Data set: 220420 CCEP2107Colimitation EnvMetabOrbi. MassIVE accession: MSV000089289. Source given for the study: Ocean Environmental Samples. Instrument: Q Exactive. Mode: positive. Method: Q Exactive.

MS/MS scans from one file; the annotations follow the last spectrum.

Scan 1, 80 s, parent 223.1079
strong (>30%): 205.097 [C11H13N2O2+ (loss of H2O)] 223.108 [precursor]
medium (5-30%): 96.081 [C6H10N+] 136.076 [C8H10NO+ (loss of C3H5NO2)] 149.023 [C8H5O3+ (loss of C3H10N2)] 163.087 [C9H11N2O+ (loss of C2H4O2)] 163.112 164.071 [C9H10NO2+ (loss of C2H5NO)] 177.103 205.137
weak (<5%): 107.085 [C8H11+] 114.055 [C5H8NO2+] 119.085 [C9H11+] 121.101 151.086 [C8H11N2O+ (loss of C3H4O2)] 177.054 [C10H9O3+ (loss of CH6N2)] 177.127 178.086 [C10H12NO2+ (loss of CH3NO)] 179.082 [C9H11N2O2+ (loss of C2H4O)] 191.082 [C10H11N2O2+ (loss of CH4O)] 206.081 [C11H12NO3+ (loss of NH3)]
Scan 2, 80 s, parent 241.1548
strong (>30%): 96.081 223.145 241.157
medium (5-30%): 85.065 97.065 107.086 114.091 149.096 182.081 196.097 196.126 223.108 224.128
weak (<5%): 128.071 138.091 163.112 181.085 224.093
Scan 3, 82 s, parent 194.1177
strong (>30%): 194.118 [precursor]
medium (5-30%): 151.076 [C9H11O2+ (loss of C2H5N)] 165.091 [C10H13O2+ (loss of CH3N)] 176.107 [C11H14NO+ (loss of H2O)]
weak (<5%): 109.065 [C7H9O+ (loss of C4H7NO)] 131.049 [C9H7O+ (loss of C2H9NO)] 134.097 [C9H12N+ (loss of C2H4O2)] 135.044 [C8H7O2+ (loss of C3H9N)] 137.060 [C8H9O2+ (loss of C3H7N)] 147.117 148.112 [C10H14N+ (loss of CH2O2)] 152.057 162.091 [C10H12NO+ (loss of CH4O)] 163.075 [C10H11O2+ (loss of CH5N)] 166.086 [C9H12NO2+ (loss of C2H4)] 176.070 179.095 181.073
Scan 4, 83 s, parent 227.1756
strong (>30%): 100.112 [C6H14N+] 209.165 [C12H21N2O+ (loss of H2O)] 227.175 [precursor]
weak (<5%): 83.086 [C6H11+]
Scan 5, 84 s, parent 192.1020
strong (>30%): 192.102 [precursor]
medium (5-30%): 177.079 [C10H11NO2+•]
weak (<5%): 160.087 174.091 [C11H12NO+ (loss of H2O)]
Scan 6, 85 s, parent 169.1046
strong (>30%): 101.042 [C5H9S+ (loss of C5H8)] 169.105 [precursor]
medium (5-30%): 87.026 [C4H7S+ (loss of C6H10)] 93.070 [C7H9+ (loss of C3H8S)] 127.058 [C7H11S+ (loss of C3H6)]
weak (<5%): 79.054 [C6H7+ (loss of C4H10S)] 81.070 [C6H9+ (loss of C4H8S)] 107.086 [C8H11+ (loss of C2H6S)] 109.065 113.042 [C6H9S+ (loss of C4H8)] 115.058 [C6H11S+ (loss of C4H6)] 124.076 135.117 [C10H15+ (loss of H2S)]
Scan 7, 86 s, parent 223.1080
strong (>30%): 205.098 [C11H13N2O2+ (loss of H2O)] 223.108 [precursor]
medium (5-30%): 96.081 [C6H10N+] 136.076 [C8H10NO+ (loss of C3H5NO2)] 149.024 [C8H5O3+ (loss of C3H10N2)] 163.087 [C9H11N2O+ (loss of C2H4O2)] 164.071 [C9H10NO2+ (loss of C2H5NO)] 177.103 [C10H13N2O+ (loss of CH2O2)] 179.082 [C9H11N2O2+ (loss of C2H4O)] 191.082 [C10H11N2O2+ (loss of CH4O)] 205.136
weak (<5%): 107.086 [C8H11+] 114.055 [C5H8NO2+] 120.081 [C8H10N+] 122.061 [C7H8NO+] 151.087 [C8H11N2O+ (loss of C3H4O2)] 161.108 [C10H13N2+ (loss of CH2O3)] 163.112 177.054 [C10H9O3+ (loss of CH6N2)] 178.086 [C10H12NO2+ (loss of CH3NO)] 178.123 179.118 [C10H15N2O+ (loss of CO2)] 181.097 [C9H13N2O2+ (loss of C2H2O)] 187.087 [C11H11N2O+ (loss of 2 H2O)] 195.113 [C10H15N2O2+ (loss of CO)] 206.080
Scan 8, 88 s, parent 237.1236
strong (>30%): 237.124 [precursor]
medium (5-30%): 120.081 [C8H10N+] 192.102 [C11H14NO2+ (loss of CH3NO)] 219.112 [C12H15N2O2+ (loss of H2O)] 220.096
weak (<5%): 84.081 [C5H10N+] 93.070 [C7H9+] 97.065 [C6H9O+] 99.044 [C5H7O2+] 107.086 [C8H11+] 121.076 [C7H9N2+] 122.060 [C7H8NO+] 122.079 136.076 [C8H10NO+] 138.055 [C7H8NO2+ (loss of C5H9NO)] 138.103 140.071 [C7H10NO2+ (loss of C5H7NO)] 146.060 [C9H8NO+ (loss of C3H9NO2)] 149.096 [C10H13O+ (loss of C2H4N2O2)] 163.112 [C11H15O+ (loss of CH2N2O2)] 164.071 [C9H10NO2+ (loss of C3H7NO)] 174.092 [C11H12NO+ (loss of CH5NO2)] 175.123 [C11H15N2+ (loss of CH2O3)] 176.107 [C11H14NO+ (loss of CH3NO2)] 177.089 177.103 [C10H13N2O+ (loss of C2H4O2)] 178.086 [C10H12NO2+ (loss of C2H5NO)] 191.120 193.097 [C10H13N2O2+ (loss of C2H4O)] 193.134 [C11H17N2O+ (loss of CO2)] 195.113 [C10H15N2O2+ (loss of C2H2O)] 201.104 205.097 [C11H13N2O2+ (loss of CH4O)] 213.923 219.076 219.149
Scan 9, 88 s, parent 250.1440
strong (>30%): 250.144 [precursor]
medium (5-30%): 158.081 [C7H12NO3+ (loss of C7H8)] 218.103 232.133 [C14H18NO2+ (loss of H2O)]
weak (<5%): 75.044 [C3H7O2+] 87.055 91.054 [C7H7+] 98.060 [C5H8NO+] 111.044 [C6H7O2+] 116.070 [C5H10NO2+] 126.055 [C6H8NO2+] 127.075 [C7H11O2+] 130.086 [C6H12NO2+] 144.066 [C6H10NO3+] 150.092 [C9H12NO+] 156.065 [C7H10NO3+ (loss of C7H10)] 162.091 [C10H12NO+ (loss of C4H8O2)] 168.065 [C8H10NO3+ (loss of C6H10)] 176.106 177.102 188.126 190.086 [C11H12NO2+ (loss of C3H8O)] 190.123 [C12H16NO+ (loss of C2H4O2)] 191.082 192.102 [C11H14NO2+ (loss of C3H6O)] 204.102 [C12H14NO2+ (loss of C2H6O)] 204.139 [C13H18NO+ (loss of CH2O2)] 205.097 214.123 [C14H16NO+ (loss of 2 H2O)] 222.044 232.097 232.114 232.152 232.171 233.093 233.134
Scan 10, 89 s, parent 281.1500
strong (>30%): 281.150 [precursor]
medium (5-30%): 245.129 [C14H17N2O2+ (loss of 2 H2O)] 263.139 [C14H19N2O3+ (loss of H2O)]
weak (<5%): 122.071 123.079 136.076 [C8H10NO+] 150.092 [C9H12NO+] 152.107 [C9H14NO+] 163.087 [C9H11N2O+] 176.107 [C11H14NO+] 193.099 204.101 [C12H14NO2+ (loss of C2H7NO2)] 207.113 [C11H15N2O2+ (loss of C3H6O2)] 218.118 [C13H16NO2+ (loss of CH5NO2)] 219.113 [C12H15N2O2+ (loss of C2H6O2)] 235.108 [C12H15N2O3+ (loss of C2H6O)] 235.144 [C13H19N2O2+ (loss of CH2O2)] 236.091 236.132 263.104 264.128
Scan 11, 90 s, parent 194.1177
strong (>30%): 194.117 [precursor]
medium (5-30%): 147.117 151.075 [C9H11O2+ (loss of C2H5N)] 165.091 [C10H13O2+ (loss of CH3N)] 176.107 [C11H14NO+ (loss of H2O)]
weak (<5%): 91.054 [C7H7+] 109.064 [C7H9O+ (loss of C4H7NO)] 121.089 131.049 [C9H7O+ (loss of C2H9NO)] 134.096 [C9H12N+ (loss of C2H4O2)] 135.044 [C8H7O2+ (loss of C3H9N)] 137.060 [C8H9O2+ (loss of C3H7N)] 138.066 148.076 [C9H10NO+ (loss of C2H6O)] 148.112 [C10H14N+ (loss of CH2O2)] 149.059 [C9H9O2+ (loss of C2H7N)] 149.107 150.091 [C9H12NO+ (loss of C2H4O)] 152.056 152.070 [C8H10NO2+ (loss of C3H6)] 162.092 [C10H12NO+ (loss of CH4O)] 163.076 [C10H11O2+ (loss of CH5N)] 166.086 [C9H12NO2+ (loss of C2H4)] 176.070 177.102 181.061
Scan 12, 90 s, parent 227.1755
strong (>30%): 100.112 [C6H14N+] 209.165 [C12H21N2O+ (loss of H2O)] 227.175 [precursor]
Scan 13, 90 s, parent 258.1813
strong (>30%): 114.092 [C6H12NO+] 241.155 [C12H21N2O3+ (loss of NH3)]
medium (5-30%): 96.081 [C6H10N+] 100.076 [C5H10NO+] 128.071 [C6H10NO2+] 131.118 [C6H15N2O+] 178.123 [C11H16NO+ (loss of CH8N2O2)] 206.118 213.123 [C10H17N2O3+ (loss of C2H7N)] 224.129
weak (<5%): 111.044 [C6H7O2+]
Scan 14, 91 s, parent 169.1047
strong (>30%): 101.042 [C5H9S+ (loss of C5H8)] 169.105 [precursor]
medium (5-30%): 87.026 [C4H7S+ (loss of C6H10)] 93.070 [C7H9+ (loss of C3H8S)] 107.086 [C8H11+ (loss of C2H6S)] 127.058 [C7H11S+ (loss of C3H6)]
weak (<5%): 79.054 [C6H7+ (loss of C4H10S)] 81.070 [C6H9+ (loss of C4H8S)] 95.086 [C7H11+ (loss of C3H6S)] 109.065 113.042 [C6H9S+ (loss of C4H8)] 115.058 [C6H11S+ (loss of C4H6)] 124.076 135.117 [C10H15+ (loss of H2S)] 151.087
Scan 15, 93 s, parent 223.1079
strong (>30%): 205.097 [C11H13N2O2+ (loss of H2O)] 223.108 [precursor]
medium (5-30%): 96.081 [C6H10N+] 149.024 [C8H5O3+ (loss of C3H10N2)] 164.071 [C9H10NO2+ (loss of C2H5NO)] 177.103 [C10H13N2O+ (loss of CH2O2)] 178.086 [C10H12NO2+ (loss of CH3NO)] 191.082 [C10H11N2O2+ (loss of CH4O)] 205.136
weak (<5%): 99.044 [C5H7O2+] 107.086 [C8H11+] 114.055 [C5H8NO2+] 119.085 [C9H11+] 120.081 [C8H10N+] 121.101 122.060 [C7H8NO+] 136.076 [C8H10NO+ (loss of C3H5NO2)] 149.096 [C10H13O+ (loss of CH2N2O2)] 161.108 [C10H13N2+ (loss of CH2O3)] 163.087 [C9H11N2O+ (loss of C2H4O2)] 163.112 177.055 [C10H9O3+ (loss of CH6N2)] 179.081 [C9H11N2O2+ (loss of C2H4O)] 179.118 [C10H15N2O+ (loss of CO2)] 181.097 [C9H13N2O2+ (loss of C2H2O)] 195.113 [C10H15N2O2+ (loss of CO)] 206.079
Scan 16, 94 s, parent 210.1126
strong (>30%): 192.102 [C11H14NO2+ (loss of H2O)] 210.113 [precursor]
medium (5-30%): 83.049 [C5H7O+] 85.029 [C4H5O2+] 87.044 [C4H7O2+] 101.060 [C5H9O2+] 150.091 [C9H12NO+ (loss of C2H4O2)] 151.075 [C9H11O2+ (loss of C2H5NO)] 164.107 [C10H14NO+ (loss of CH2O2)] 167.070 [C9H11O3+ (loss of C2H5N)] 192.137 193.111 195.075
weak (<5%): 85.065 [C5H9O+] 89.060 99.044 [C5H7O2+] 105.070 [C8H9+] 111.044 [C6H7O2+ (loss of C5H9NO)] 124.076 [C7H10NO+ (loss of C4H6O2)] 129.054 [C6H9O3+ (loss of C5H7N)] 136.087 136.112 [C9H14N+ (loss of C2H2O3)] 143.070 [C7H11O3+ (loss of C4H5N)] 148.112 [C10H14N+ (loss of CH2O3)] 150.067 151.087 161.081 164.070 [C9H10NO2+ (loss of C2H6O)] 165.055 [C9H9O3+ (loss of C2H7N)] 165.091 [C10H13O2+ (loss of CH3NO)] 165.102 174.092 [C11H12NO+ (loss of 2 H2O)] 178.085 192.065
Scan 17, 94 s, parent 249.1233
strong (>30%): 187.123 [C12H15N2+ (loss of CH2O3)] 249.124 [precursor]
medium (5-30%): 127.075 [C7H11O2+] 158.096 [C11H12N+ (loss of C2H5NO3)] 172.099 [C11H12N2+•] 202.087 [C12H12NO2+ (loss of CH5NO)] 213.103 [C13H13N2O+ (loss of 2 H2O)] 231.114 [C13H15N2O2+ (loss of H2O)] 231.149 232.133
weak (<5%): 140.070 [C7H10NO2+] 144.081 [C10H10N+] 150.058 154.086 [C8H12NO2+ (loss of C5H5NO)] 160.076 [C10H10NO+ (loss of C3H7NO2)] 162.092 [C10H12NO+ (loss of C3H5NO2)] 186.112 203.120 204.102 [C12H14NO2+ (loss of CH3NO)] 204.123 205.134 [C12H17N2O+ (loss of CO2)] 214.123 232.097 [C13H14NO3+ (loss of NH3)]
Scan 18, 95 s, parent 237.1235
strong (>30%): 237.125 [precursor]
medium (5-30%): 120.081 [C8H10N+] 146.060 [C9H8NO+ (loss of C3H9NO2)] 191.119 [C11H15N2O+ (loss of CH2O2)] 219.113 [C12H15N2O2+ (loss of H2O)] 220.097 [C12H14NO3+ (loss of NH3)]
weak (<5%): 87.044 [C4H7O2+] 93.070 [C7H9+] 94.065 [C6H8N+] 95.049 [C6H7O+] 107.086 [C8H11+] 110.060 [C6H8NO+] 121.101 122.060 [C7H8NO+] 131.086 [C10H11+] 136.076 [C8H10NO+] 138.055 [C7H8NO2+ (loss of C5H9NO)] 138.103 149.096 [C10H13O+ (loss of C2H4N2O2)] 150.055 [C8H8NO2+ (loss of C4H9NO)] 150.091 [C9H12NO+ (loss of C3H5NO2)] 159.080 [C11H11O+ (loss of CH6N2O2)] 162.091 [C10H12NO+ (loss of C2H5NO2)] 164.071 [C9H10NO2+ (loss of C3H7NO)] 165.066 [C8H9N2O2+ (loss of C4H8O)] 174.055 [C10H8NO2+ (loss of C2H9NO)] 174.091 [C11H12NO+ (loss of CH5NO2)] 175.123 [C11H15N2+ (loss of CH2O3)] 176.107 [C11H14NO+ (loss of CH3NO2)] 177.103 [C10H13N2O+ (loss of C2H4O2)] 178.087 [C10H12NO2+ (loss of C2H5NO)] 192.066 [C10H10NO3+ (loss of C2H7N)] 192.101 [C11H14NO2+ (loss of CH3NO)] 193.134 [C11H17N2O+ (loss of CO2)] 219.079 219.150

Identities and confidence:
1 (223.1079): The ion is C11H15N2O3+.
2 (241.1548): Not annotated.
3 (194.1177): The ion is C11H16NO2+. Likely class: Tetrahydroisoquinolines.
4 (227.1756): The ion is C12H23N2O2+.
5 (192.1020): The ion is C11H14NO2+.
6 (169.1046): The ion is C10H17S+.
7 (223.1080): The ion is C11H15N2O3+.
8 (237.1236): The ion is C12H17N2O3+.
9 (250.1440): The ion is C14H20NO3+.
10 (281.1500): The ion is C14H21N2O4+.
11 (194.1177): The ion is C11H16NO2+. Likely class: Tetrahydroisoquinolines.
12 (227.1755): The ion is C12H23N2O2+.
13 (258.1813): Likely formula C12H23N3O3 ([M+H]+, ion C12H24N3O3+). Likely class: Fatty Acyls.
Candidates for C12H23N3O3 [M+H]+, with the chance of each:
NC(=O)CCCCCNC(=O)CCCCC(N)=O (in silico), p=0.18
something else, p=0.82
14 (169.1047): The ion is C10H17S+.
15 (223.1079): The ion is C11H15N2O3+.
16 (210.1126): Likely formula C11H15NO3 ([M+H]+, ion C11H16NO3+).
17 (249.1233): Likely formula C13H16N2O3 ([M+H]+, ion C13H17N2O3+).
18 (237.1235): The ion is C12H17N2O3+.
